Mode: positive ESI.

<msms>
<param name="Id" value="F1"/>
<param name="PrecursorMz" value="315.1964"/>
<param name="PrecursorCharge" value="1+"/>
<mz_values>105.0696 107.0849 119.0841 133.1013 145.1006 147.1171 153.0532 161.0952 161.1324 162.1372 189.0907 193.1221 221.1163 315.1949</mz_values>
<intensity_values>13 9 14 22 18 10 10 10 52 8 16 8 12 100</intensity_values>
<annotation>"C8H9+" "C8H11+" "" "C10H13+" "C11H13+" "C11H15+" "" "C11H13O+" "C12H17+" "" "C12H13O2+" "C12H17O2+" "C13H17O3+" "C20H27O3+ precursor"</annotation>
</msms>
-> Composition C20H27O3+; not identified further. Observed at 3.5 min.

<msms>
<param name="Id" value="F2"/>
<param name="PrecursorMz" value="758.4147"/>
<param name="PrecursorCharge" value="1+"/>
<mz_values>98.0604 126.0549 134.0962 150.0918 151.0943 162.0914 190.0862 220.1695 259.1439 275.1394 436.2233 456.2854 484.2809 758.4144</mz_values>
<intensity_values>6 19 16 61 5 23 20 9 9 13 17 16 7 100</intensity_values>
<annotation>"C5H8NO+" "C6H8NO2+" "C9H12N+" "C9H12NO+" "" "C10H12NO+" "C11H12NO2+" "C14H22NO+" "C15H19N2O2+" "C15H19N2O3+" "C25H30N3O4+" "C26H38N3O4+" "C27H38N3O5+" "C42H56N5O8+ precursor"</annotation>
</msms>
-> C42H56N5O8+; most likely C42H55N5O8 as [M+H]+. No structure assigned. Class: Peptidomimetics. Observed at 3.8 min.

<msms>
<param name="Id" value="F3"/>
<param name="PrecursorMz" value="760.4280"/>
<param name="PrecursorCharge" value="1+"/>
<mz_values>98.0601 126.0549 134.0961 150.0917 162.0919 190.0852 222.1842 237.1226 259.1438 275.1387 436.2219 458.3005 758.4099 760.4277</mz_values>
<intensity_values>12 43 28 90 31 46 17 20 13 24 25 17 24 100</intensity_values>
<annotation>"C5H8NO+" "C6H8NO2+" "C9H12N+" "C9H12NO+" "C10H12NO+" "C11H12NO2+" "C14H24NO+" "C12H17N2O3+" "C15H19N2O2+" "C15H19N2O3+" "C25H30N3O4+" "C26H40N3O4+" "" "C42H58N5O8+ precursor"</annotation>
</msms>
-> C42H58N5O8+; most likely C42H57N5O8 as [M+H]+. No structure assigned. Class: Peptidomimetics. Observed at 4.5 min.

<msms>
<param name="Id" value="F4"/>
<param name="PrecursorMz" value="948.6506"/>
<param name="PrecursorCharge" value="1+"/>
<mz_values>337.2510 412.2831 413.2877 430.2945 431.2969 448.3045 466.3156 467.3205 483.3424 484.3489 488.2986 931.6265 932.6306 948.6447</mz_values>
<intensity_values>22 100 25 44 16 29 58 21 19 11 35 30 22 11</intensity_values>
<annotation>"" "" "" "C26H40NO4+" "" "" "C26H44NO6+" "" "C26H47N2O6+" "C23H50NO9+" "" "C52H87N2O12+" "C52H88N2O12+•" "C52H90N3O12+ precursor"</annotation>
</msms>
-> Composition C52H90N3O12+; not identified further. Another ion of the same compound would help confirm this. Observed at 3.0 min.

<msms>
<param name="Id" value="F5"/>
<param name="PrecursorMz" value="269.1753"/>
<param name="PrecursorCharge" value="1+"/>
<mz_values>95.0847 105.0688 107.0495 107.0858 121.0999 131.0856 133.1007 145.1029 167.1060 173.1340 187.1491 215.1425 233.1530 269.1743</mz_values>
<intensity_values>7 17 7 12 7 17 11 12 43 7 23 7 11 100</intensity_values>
<annotation>"C7H11+" "C8H9+" "C7H7O+" "C8H11+" "" "C10H11+" "C10H13+" "" "C10H15O2+" "" "C14H19+" "C15H19O+" "C15H21O2+" "C15H25O4+ precursor"</annotation>
</msms>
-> Composition C15H25O4+; not identified further. Observed at 3.0 min.

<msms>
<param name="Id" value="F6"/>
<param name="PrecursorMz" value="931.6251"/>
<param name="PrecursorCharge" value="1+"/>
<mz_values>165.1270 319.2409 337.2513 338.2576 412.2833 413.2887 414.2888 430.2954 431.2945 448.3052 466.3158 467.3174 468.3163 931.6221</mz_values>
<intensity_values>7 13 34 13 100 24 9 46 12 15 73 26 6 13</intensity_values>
<annotation>"C11H17O+" "C24H31+" "C24H33O+" "" "C26H38NO3+" "" "" "C26H40NO4+" "C30H39O2+" "C26H42NO5+" "C26H44NO6+" "" "C22H46NO9+" "C52H87N2O12+ precursor"</annotation>
</msms>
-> Composition C52H87N2O12+; not identified further. Class: Steroids and steroid derivatives. Observed at 3.0 min.

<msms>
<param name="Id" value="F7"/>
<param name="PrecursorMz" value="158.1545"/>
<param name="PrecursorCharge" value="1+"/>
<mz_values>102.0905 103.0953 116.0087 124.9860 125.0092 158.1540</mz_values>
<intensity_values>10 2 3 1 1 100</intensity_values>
<annotation>"C5H12NO+" "" "" "" "" "C9H20NO+ precursor"</annotation>
</msms>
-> C9H20NO+; most likely C9H19NO as [M+H]+. No structure assigned. Observed at 3.3 min.

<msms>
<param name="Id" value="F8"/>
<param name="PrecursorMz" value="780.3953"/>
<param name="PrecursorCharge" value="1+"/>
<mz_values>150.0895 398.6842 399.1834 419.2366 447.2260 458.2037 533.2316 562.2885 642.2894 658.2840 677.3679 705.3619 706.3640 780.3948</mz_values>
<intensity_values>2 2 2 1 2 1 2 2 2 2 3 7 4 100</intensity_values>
<annotation>"C7H13NNaO+" "" "" "" "" "" "" "" "" "" "" "C40H50N4NaO6+" "C41H48N5O6+" "C42H55N5NaO8+ precursor"</annotation>
</msms>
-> C42H55N5NaO8+; most likely C42H55N5O8 as [M+Na]+. No structure assigned. Class: Peptidomimetics. Another ion of the same compound would help confirm this. Observed at 3.8 min.

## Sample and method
Organism: Cyanobacteria
Instrument: maXis
Study: Cyanobacteria Plate 32 33 34
Keywords: cyanobacterial extracts
